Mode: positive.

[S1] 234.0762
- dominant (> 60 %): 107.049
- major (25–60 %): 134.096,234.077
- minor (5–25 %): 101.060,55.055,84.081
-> Tentative composition C12H12NO4+. Estimated probability 0.74. RT 133 s.
Peak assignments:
55.055 C4H7+
107.049 C7H7O+
134.096 C9H12N+
234.077 precursor

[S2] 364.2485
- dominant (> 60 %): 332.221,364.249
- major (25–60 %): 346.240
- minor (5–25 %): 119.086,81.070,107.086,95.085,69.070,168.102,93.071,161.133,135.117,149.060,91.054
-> Ion formula C21H34NO4+; adduct and structure open. Estimated probability 0.98. RT 288 s.
Peak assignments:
69.070 C5H9+
81.070 C6H9+
91.054 C7H7+
93.071 C7H9+
95.085 C7H11+
107.086 C8H11+
119.086 C9H11+
135.117 C10H15+
149.060 C9H9O2+
161.133 C12H17+
168.102 C9H14NO2+
332.221 C20H30NO3+
364.249 precursor

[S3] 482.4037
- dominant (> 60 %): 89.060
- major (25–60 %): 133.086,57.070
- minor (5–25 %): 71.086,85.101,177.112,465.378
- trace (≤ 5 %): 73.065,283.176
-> C25H56NO7+; most likely C25H52O7 as [M+NH4]+. No structure assigned. Class: Organooxygen compounds. Estimated probability 0.97. RT 451 s.
Peak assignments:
57.070 C4H9+
71.086 C5H11+
73.065 C4H9O+
85.101 C6H13+
283.176 C12H27O7+
465.378 C25H53O7+
Ranked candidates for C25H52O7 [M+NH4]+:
CCCCCCCCCCCCCOCCOCCOCCOCCOCCOCCO: 0.30
CC(C)CCCCCCCCCCOCCOCCOCCOCCOCCOCCO: 0.11
none of these: 0.59

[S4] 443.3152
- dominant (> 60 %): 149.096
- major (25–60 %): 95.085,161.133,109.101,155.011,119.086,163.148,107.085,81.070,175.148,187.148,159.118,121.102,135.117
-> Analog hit: Platanic acid | CC(=O)C1CCC2(C(=O)O)CCC3(C)C(CCC4C5(C)CCC(O)C(C)(C)C5CCC43C)C12 | [M+H]+ | delta -16.0313 | -CH4. Formula C28H42O4, [M+H]+. The link is tentative. RT 356 s.
Peak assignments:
81.070 C6H9+
95.085 C7H11+
107.085 C8H11+
109.101 C8H13+
119.086 C9H11+
121.102 C9H13+
135.117 C10H15+
159.118 C12H15+
161.133 C12H17+
163.148 C12H19+
175.148 C13H19+
187.148 C14H19+

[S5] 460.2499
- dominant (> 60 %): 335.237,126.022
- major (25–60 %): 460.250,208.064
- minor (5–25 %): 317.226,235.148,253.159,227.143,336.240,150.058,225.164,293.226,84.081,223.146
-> Tentative composition C26H38NO4S+. Estimated probability 0.52. RT 210 s.
Peak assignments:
84.081 C5H10N+
126.022 C2H8NO3S+
150.058 C5H12NO2S+
208.064 C7H14NO4S+
225.164 C17H21+
227.143 C16H19O+
235.148 C18H19+
253.159 C18H21O+
293.226 C22H29+
317.226 C24H29+
335.237 C24H31O+
460.250 precursor

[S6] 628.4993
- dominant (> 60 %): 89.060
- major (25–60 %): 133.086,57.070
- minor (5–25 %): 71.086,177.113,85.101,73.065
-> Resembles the [M+NH4]+ spectrum of Polidocanol (CCCCCCCCCCCCOCCOCCOCCOCCOCCOCCOCCOCCOCCO, m/z 600.4681); the precursor differs by +C2H4. Likely C32H66O10, observed as [M+NH4]+. Reads as C2H4 more (chain two carbons longer, or two methyls). The formula is firmer than the structure. RT 469 s.
Peak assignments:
57.070 C4H9+
71.086 C5H11+
73.065 C4H9O+
85.101 C6H13+
89.060 C4H9O2+
133.086 C6H13O3+
177.113 C8H17O4+

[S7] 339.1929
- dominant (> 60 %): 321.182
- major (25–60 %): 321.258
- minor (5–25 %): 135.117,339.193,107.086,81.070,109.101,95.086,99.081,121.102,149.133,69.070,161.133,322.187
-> C20H28NaO3+; most likely C20H28O3 as [M+Na]+. No structure assigned. Estimated probability 0.97. RT 356 s.
Peak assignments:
69.070 C5H9+
81.070 C6H9+
95.086 C7H11+
99.081 C6H11O+
107.086 C8H11+
109.101 C8H13+
121.102 C9H13+
135.117 C10H15+
149.133 C11H17+
321.182 C20H26NaO2+
339.193 precursor
Ranked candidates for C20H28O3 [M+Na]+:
18-hydroxyretinoate, CC(C=CC1=C(CO)CCCC1(C)C)=CC=CC(C)=CC(=O)O: 0.26
CC(C)c1ccc2c(c1)C(O)CC1C(C)(C(=O)O)CCCC21C: 0.04
none of these: 0.70

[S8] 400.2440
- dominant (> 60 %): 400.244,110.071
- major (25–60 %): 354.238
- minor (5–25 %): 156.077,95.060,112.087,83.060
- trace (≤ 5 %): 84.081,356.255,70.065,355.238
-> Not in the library, but it fragments like a known compound (CCCCCC(CC)NC(Cc1cnc[nH]1)C(=O)O) offset by +132.0423 = +C5H8O4. Likely C19H33N3O6, observed as [M+H]+. RT 158 s.
Peak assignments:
83.060 C4H7N2+
95.060 C5H7N2+
110.071 C5H8N3+
112.087 C5H10N3+
156.077 C6H10N3O2+
354.238 C18H32N3O4+
356.255 C18H34N3O4+
400.244 precursor

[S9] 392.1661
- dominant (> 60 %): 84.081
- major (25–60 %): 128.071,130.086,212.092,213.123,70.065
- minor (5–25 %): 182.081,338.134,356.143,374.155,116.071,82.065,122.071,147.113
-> Ion C15H26N3O9+; neutral C15H25N3O9, RDBE 5; structure open. RT 20 s.
Peak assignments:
70.065 C4H8N+
82.065 C5H8N+
84.081 C5H10N+
116.071 C5H10NO2+
122.071 C6H8N3+
128.071 C6H10NO2+
130.086 C6H12NO2+
147.113 C6H15N2O2+
182.081 C9H12NO3+
212.092 C10H14NO4+
213.123 C10H17N2O3+
338.134 C15H20N3O6+
374.155 C15H24N3O8+

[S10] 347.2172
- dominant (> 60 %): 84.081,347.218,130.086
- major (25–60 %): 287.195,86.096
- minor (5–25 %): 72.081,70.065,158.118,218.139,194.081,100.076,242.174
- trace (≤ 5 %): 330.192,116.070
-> C16H31N2O6+; most likely C16H30N2O6 as [M+H]+. No structure assigned. Class: Carboxylic acids and derivatives. Estimated probability 0.71. RT 36 s.
Peak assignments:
70.065 C4H8N+
72.081 C4H10N+
84.081 C5H10N+
86.096 C5H12N+
100.076 C5H10NO+
116.070 C5H10NO2+
130.086 C6H12NO2+
158.118 C8H16NO2+
218.139 C10H20NO4+
242.174 C13H24NO3+
287.195 C14H27N2O4+
330.192 C16H28NO6+
347.218 precursor

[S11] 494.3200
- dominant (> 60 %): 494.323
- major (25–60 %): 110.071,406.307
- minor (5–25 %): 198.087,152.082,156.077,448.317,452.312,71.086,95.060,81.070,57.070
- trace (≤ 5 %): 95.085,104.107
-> C26H44N3O6+; most likely C26H43N3O6 as [M+H]+. No structure assigned. Class: Carboxylic acids and derivatives. Estimated probability 0.92. RT 284 s.
Peak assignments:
57.070 C4H9+
71.086 C5H11+
81.070 C6H9+
95.060 C5H7N2+
95.085 C7H11+
104.107 C5H14NO+
110.071 C5H8N3+
152.082 C7H10N3O+
156.077 C6H10N3O2+
198.087 C8H12N3O3+
406.307 C23H40N3O3+
448.317 C25H42N3O4+
452.312 C24H42N3O5+
494.323 precursor
Ranked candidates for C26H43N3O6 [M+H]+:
CC(=O)N(C(=O)CCCCCCCCCCCCCCCCC(=O)O)C(Cc1cnc[nH]1)C(=O)O (in silico): 0.17
none of these: 0.83

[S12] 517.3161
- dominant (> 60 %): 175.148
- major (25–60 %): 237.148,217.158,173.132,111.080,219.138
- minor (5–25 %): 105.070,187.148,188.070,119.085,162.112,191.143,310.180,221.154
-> C30H45O7+; most likely C30H44O7 as [M+H]+. No structure assigned. Estimated probability 0.92. RT 279 s.
Peak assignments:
105.070 C8H9+
111.080 C7H11O+
119.085 C9H11+
173.132 C13H17+
175.148 C13H19+
187.148 C14H19+
191.143 C13H19O+
217.158 C15H21O+
219.138 C14H19O2+
221.154 C14H21O2+
237.148 C14H21O3+

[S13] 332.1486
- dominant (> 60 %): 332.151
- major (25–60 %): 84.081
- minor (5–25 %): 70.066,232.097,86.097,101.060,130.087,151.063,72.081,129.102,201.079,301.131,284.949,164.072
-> Tentative composition C18H22NO5+. Estimated probability 0.59. RT 36 s.
Peak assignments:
70.066 C4H8N+
72.081 C4H10N+
84.081 C5H10N+
86.097 C5H12N+
101.060 C5H9O2+
130.087 C6H12NO2+
151.063 C8H9NO2+•
164.072 C9H10NO2+
201.079 C12H11NO2+•
232.097 C13H14NO3+
301.131 C17H19NO4+•
332.151 precursor

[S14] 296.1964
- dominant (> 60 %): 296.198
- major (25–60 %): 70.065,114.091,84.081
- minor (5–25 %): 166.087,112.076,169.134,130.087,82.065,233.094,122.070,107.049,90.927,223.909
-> Tentative composition C15H26N3O3+. This ion alone may not settle the call. Estimated probability 0.79. RT 46 s.
Peak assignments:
70.065 C4H8N+
82.065 C5H8N+
84.081 C5H10N+
107.049 C7H7O+
112.076 C6H10NO+
114.091 C6H12NO+
122.070 C6H8N3+
130.087 C6H12NO2+
166.087 C9H12NO2+
169.134 C9H17N2O+
296.198 precursor

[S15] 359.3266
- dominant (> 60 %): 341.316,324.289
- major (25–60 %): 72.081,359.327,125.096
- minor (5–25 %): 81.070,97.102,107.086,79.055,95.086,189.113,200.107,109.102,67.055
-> C20H43N2O3+; most likely C20H42N2O3 as [M+H]+. No structure assigned. Estimated probability 0.88. RT 281 s.
Peak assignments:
67.055 C5H7+
72.081 C4H10N+
79.055 C6H7+
81.070 C6H9+
95.086 C7H11+
97.102 C7H13+
107.086 C8H11+
109.102 C8H13+
125.096 C8H13O+
324.289 C20H38NO2+
341.316 C20H41N2O2+
359.327 precursor
Ranked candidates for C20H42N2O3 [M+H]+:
NCCCCNC(=O)CCCCCCCCC(O)CCCCCCO (in silico): 0.07
NCCCCNC(=O)CCCCCCCC(O)CCCCCCCO (in silico): 0.04
none of these: 0.89

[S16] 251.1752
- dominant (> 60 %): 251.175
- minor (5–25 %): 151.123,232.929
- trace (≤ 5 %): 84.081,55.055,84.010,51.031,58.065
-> Ion formula C14H23N2O2+; adduct and structure open. Estimated probability 0.98. RT 121 s.
Peak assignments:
55.055 C4H7+
58.065 C3H8N+
84.081 C5H10N+
151.123 C9H15N2+
251.175 precursor

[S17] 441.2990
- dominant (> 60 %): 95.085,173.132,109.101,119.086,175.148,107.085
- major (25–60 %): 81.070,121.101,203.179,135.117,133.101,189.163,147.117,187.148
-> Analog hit: 3-O-acetyl-11-hydroxy-beta-boswellic acid | CC(=O)OC1CCC2(C)C(CCC3(C)C2C(O)C=C2C4C(C)C(C)CCC4(C)CCC23C)C1(C)C(=O)O | [M+H-H2O]+ | delta -56.0626 | -C4H8. That gives C28H41O4+. Treat the relationship as a lead only. RT 326 s.
Peak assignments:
81.070 C6H9+
95.085 C7H11+
107.085 C8H11+
109.101 C8H13+
119.086 C9H11+
121.101 C9H13+
133.101 C10H13+
135.117 C10H15+
147.117 C11H15+
173.132 C13H17+
175.148 C13H19+
187.148 C14H19+
189.163 C14H21+
203.179 C15H23+

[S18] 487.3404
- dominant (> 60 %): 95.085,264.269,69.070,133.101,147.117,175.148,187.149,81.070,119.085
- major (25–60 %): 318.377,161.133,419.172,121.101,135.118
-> Ion formula C30H47O5+; adduct and structure open. Estimated probability 0.96. RT 362 s.
Peak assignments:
69.070 C5H9+
81.070 C6H9+
95.085 C7H11+
119.085 C9H11+
121.101 C9H13+
133.101 C10H13+
147.117 C11H15+
161.133 C12H17+
175.148 C13H19+
187.149 C14H19+

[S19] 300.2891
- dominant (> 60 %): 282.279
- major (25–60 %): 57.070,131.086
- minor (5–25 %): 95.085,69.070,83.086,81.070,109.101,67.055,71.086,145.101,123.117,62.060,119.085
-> Ion formula C18H38NO2+; adduct and structure open. Estimated probability 0.99. RT 358 s.
Peak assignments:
57.070 C4H9+
62.060 C2H8NO+
67.055 C5H7+
69.070 C5H9+
71.086 C5H11+
81.070 C6H9+
83.086 C6H11+
95.085 C7H11+
109.101 C8H13+
119.085 C9H11+
123.117 C9H15+
282.279 C18H36NO+

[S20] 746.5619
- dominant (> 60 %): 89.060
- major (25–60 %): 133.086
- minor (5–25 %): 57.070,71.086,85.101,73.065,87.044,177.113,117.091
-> C37H80NO13+; most likely C37H76O13 as [M+NH4]+. No structure assigned. Class: Organooxygen compounds. Estimated probability 0.96. RT 444 s.
Peak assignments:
57.070 C4H9+
71.086 C5H11+
73.065 C4H9O+
85.101 C6H13+
87.044 C4H7O2+
89.060 C4H9O2+
117.091 C6H13O2+
133.086 C6H13O3+
177.113 C8H17O4+
Ranked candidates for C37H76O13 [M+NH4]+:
CCCCCCCCCCCCCOCCOCCOCCOCCOCCOCCOCCOCCOCCOCCOCCOCCO: 0.30
CC(C)CCCCCCCCCCOCCOCCOCCOCCOCCOCCOCCOCCOCCOCCOCCOCCO: 0.06
none of these: 0.64

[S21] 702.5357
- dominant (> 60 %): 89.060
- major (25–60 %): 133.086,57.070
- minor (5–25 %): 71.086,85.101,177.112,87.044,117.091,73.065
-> C35H76NO12+; most likely C35H72O12 as [M+NH4]+. No structure assigned. Class: Organooxygen compounds. Estimated probability 0.95. RT 445 s.
Peak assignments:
57.070 C4H9+
71.086 C5H11+
73.065 C4H9O+
85.101 C6H13+
87.044 C4H7O2+
89.060 C4H9O2+
117.091 C6H13O2+
133.086 C6H13O3+
177.112 C8H17O4+
Ranked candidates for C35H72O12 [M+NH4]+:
CCCCCCCCCCCCCOCCOCCOCCOCCOCCOCCOCCOCCOCCOCCOCCO: 0.30
CC(C)CCCCCCCCCCOCCOCCOCCOCCOCCOCCOCCOCCOCCOCCOCCO: 0.08
none of these: 0.62

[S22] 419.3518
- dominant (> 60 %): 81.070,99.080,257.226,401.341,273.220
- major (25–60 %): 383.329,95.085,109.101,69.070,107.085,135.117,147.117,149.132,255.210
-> Ion formula C27H47O3+; adduct and structure open. Class: Steroids and steroid derivatives. Estimated probability 1.00. RT 403 s.
Peak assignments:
69.070 C5H9+
81.070 C6H9+
95.085 C7H11+
99.080 C6H11O+
107.085 C8H11+
109.101 C8H13+
135.117 C10H15+
147.117 C11H15+
149.132 C11H17+
257.226 C19H29+
273.220 C19H29O+
383.329 C27H43O+
401.341 C27H45O2+

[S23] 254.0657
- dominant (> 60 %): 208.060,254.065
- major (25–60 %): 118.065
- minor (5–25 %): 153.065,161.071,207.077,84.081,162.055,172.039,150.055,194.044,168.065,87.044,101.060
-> Ion formula C11H12NO6+; adduct and structure open. Estimated probability 0.90. RT 24 s.
Peak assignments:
87.044 C4H7O2+
101.060 C5H9O2+
118.065 C8H8N+
150.055 C8H8NO2+
162.055 C9H8NO2+
168.065 C8H10NO3+
172.039 C10H6NO2+
194.044 C9H8NO4+
208.060 C10H10NO4+
254.065 precursor

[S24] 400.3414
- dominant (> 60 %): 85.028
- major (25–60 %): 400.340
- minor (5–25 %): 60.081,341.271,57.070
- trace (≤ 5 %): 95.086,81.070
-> Fragments are those of a acylcarnitine. Mass fits CAR 16:0, C23H45NO4, as [M+H]+. RT 407 s.
Peak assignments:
57.070 C4H9+
60.081 C3H10N+
81.070 C6H9+
85.028 C4H5O2+
95.086 C7H11+
400.340 precursor

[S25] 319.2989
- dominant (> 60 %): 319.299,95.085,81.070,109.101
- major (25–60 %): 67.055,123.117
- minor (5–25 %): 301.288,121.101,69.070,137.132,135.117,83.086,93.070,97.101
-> Ion formula C22H39O+; adduct and structure open. Class: Fatty Acyls. Estimated probability 1.00. RT 440 s.
Peak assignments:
67.055 C5H7+
69.070 C5H9+
81.070 C6H9+
83.086 C6H11+
93.070 C7H9+
95.085 C7H11+
97.101 C7H13+
109.101 C8H13+
121.101 C9H13+
123.117 C9H15+
135.117 C10H15+
137.132 C10H17+
301.288 C22H37+
319.299 precursor

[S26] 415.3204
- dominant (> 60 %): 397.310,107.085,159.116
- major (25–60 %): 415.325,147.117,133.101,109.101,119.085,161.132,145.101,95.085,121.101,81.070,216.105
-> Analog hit: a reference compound | CCOC(=O)CCC(C)C1CCC2C3CCC4CC(O)CCC4(C)C3CC(O)C12C | [M+H-H2O]+ | delta +12.0000 | +C. Ion formula C27H43O3+. The scaffold is a hypothesis. RT 280 s.
Peak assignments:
81.070 C6H9+
95.085 C7H11+
107.085 C8H11+
109.101 C8H13+
119.085 C9H11+
121.101 C9H13+
133.101 C10H13+
145.101 C11H13+
147.117 C11H15+
159.116 C12H15+
161.132 C12H17+
397.310 C27H41O2+
415.325 precursor

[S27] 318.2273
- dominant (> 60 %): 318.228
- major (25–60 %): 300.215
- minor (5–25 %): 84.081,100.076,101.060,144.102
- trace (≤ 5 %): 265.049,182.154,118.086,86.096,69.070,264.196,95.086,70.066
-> C16H32NO5+; most likely C16H31NO5 as [M+H]+. No structure assigned. Estimated probability 0.92. RT 173 s.
Peak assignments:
69.070 C5H9+
70.066 C4H8N+
84.081 C5H10N+
86.096 C5H12N+
95.086 C7H11+
100.076 C5H10NO+
101.060 C5H9O2+
118.086 C5H12NO2+
144.102 C7H14NO2+
182.154 C11H20NO+
264.196 C16H26NO2+
300.215 C16H30NO4+
318.228 precursor

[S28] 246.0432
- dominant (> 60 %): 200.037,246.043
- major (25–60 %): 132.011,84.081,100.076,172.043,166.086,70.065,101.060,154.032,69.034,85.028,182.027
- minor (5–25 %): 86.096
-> Level 4: C9H11NO5S | [M+H]+. RT 36 s.
Peak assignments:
69.034 C4H5O+
70.065 C4H8N+
84.081 C5H10N+
85.028 C4H5O2+
100.076 C5H10NO+
101.060 C5H9O2+
132.011 C4H6NO2S+
154.032 C7H8NOS+
166.086 C9H12NO2+
172.043 C7H10NO2S+
182.027 C8H8NO2S+
200.037 C8H10NO3S+
246.043 precursor

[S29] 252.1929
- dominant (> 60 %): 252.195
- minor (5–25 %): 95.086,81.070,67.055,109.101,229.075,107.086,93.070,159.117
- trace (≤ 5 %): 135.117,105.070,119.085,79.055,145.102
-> Ion formula C13H27NNaO2+; adduct and structure open. This ion alone may not settle the call. Estimated probability 0.98. RT 267 s.
Peak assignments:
67.055 C5H7+
79.055 C6H7+
81.070 C6H9+
93.070 C7H9+
95.086 C7H11+
105.070 C8H9+
107.086 C8H11+
109.101 C8H13+
119.085 C9H11+
135.117 C10H15+
252.195 precursor

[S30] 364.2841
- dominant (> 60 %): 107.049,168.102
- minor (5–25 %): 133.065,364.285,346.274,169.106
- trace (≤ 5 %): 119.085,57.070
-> C22H38NO3+; most likely C22H37NO3 as [M+H]+. No structure assigned. Class: Benzene and substituted derivatives. Estimated probability 0.98. RT 377 s.
Peak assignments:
57.070 C4H9+
107.049 C7H7O+
119.085 C9H11+
133.065 C9H9O+
168.102 C9H14NO2+
346.274 C22H36NO2+
364.285 precursor
Ranked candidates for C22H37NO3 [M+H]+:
CCCCCCCCCCCCC(=O)NC(CO)Cc1ccc(O)cc1 (in silico): 0.23
none of these: 0.77

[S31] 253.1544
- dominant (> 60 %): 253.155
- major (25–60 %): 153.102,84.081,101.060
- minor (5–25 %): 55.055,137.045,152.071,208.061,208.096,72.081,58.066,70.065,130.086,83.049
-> Tentative composition C13H21N2O3+. Estimated probability 0.50. RT 31 s.
Peak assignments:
55.055 C4H7+
58.066 C3H8N+
70.065 C4H8N+
72.081 C4H10N+
83.049 C5H7O+
84.081 C5H10N+
101.060 C5H9O2+
130.086 C6H12NO2+
152.071 C8H10NO2+
153.102 C8H13N2O+
208.096 C11H14NO3+
253.155 precursor
Ranked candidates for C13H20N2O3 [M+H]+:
NCCCCNC(Cc1ccc(O)cc1)C(=O)O: 0.19
none of these: 0.81

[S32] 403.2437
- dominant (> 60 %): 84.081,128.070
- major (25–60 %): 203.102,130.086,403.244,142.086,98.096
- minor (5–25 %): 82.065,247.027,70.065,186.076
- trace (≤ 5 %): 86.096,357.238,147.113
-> Formula only (level 4): C19H34N2O7, [M+H]+. RT 163 s.
Peak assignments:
70.065 C4H8N+
82.065 C5H8N+
84.081 C5H10N+
86.096 C5H12N+
98.096 C6H12N+
128.070 C6H10NO2+
130.086 C6H12NO2+
142.086 C7H12NO2+
147.113 C6H15N2O2+
186.076 C8H12NO4+
203.102 C8H15N2O4+
357.238 C18H33N2O5+
403.244 precursor

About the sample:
Organism or sample type: Mus musculus
Instrument: Q Exactive
Study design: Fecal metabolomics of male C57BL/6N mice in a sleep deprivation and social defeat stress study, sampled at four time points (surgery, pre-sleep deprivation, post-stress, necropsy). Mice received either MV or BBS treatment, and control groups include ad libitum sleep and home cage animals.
Strain: C57BL/6N
Treatment: MV
Material: stool
Method: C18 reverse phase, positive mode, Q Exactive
Extract: methanol-water (1:1)
Time: pre sleep deprivation
Latitude and longitude as deposited: 42.06 N, 87.67 W
Sleep: sleep deprivation
Dataset: ONR Primary - Stool
Tags: sleep, GNPS, ONR, Stool, Metabolomics
MassIVE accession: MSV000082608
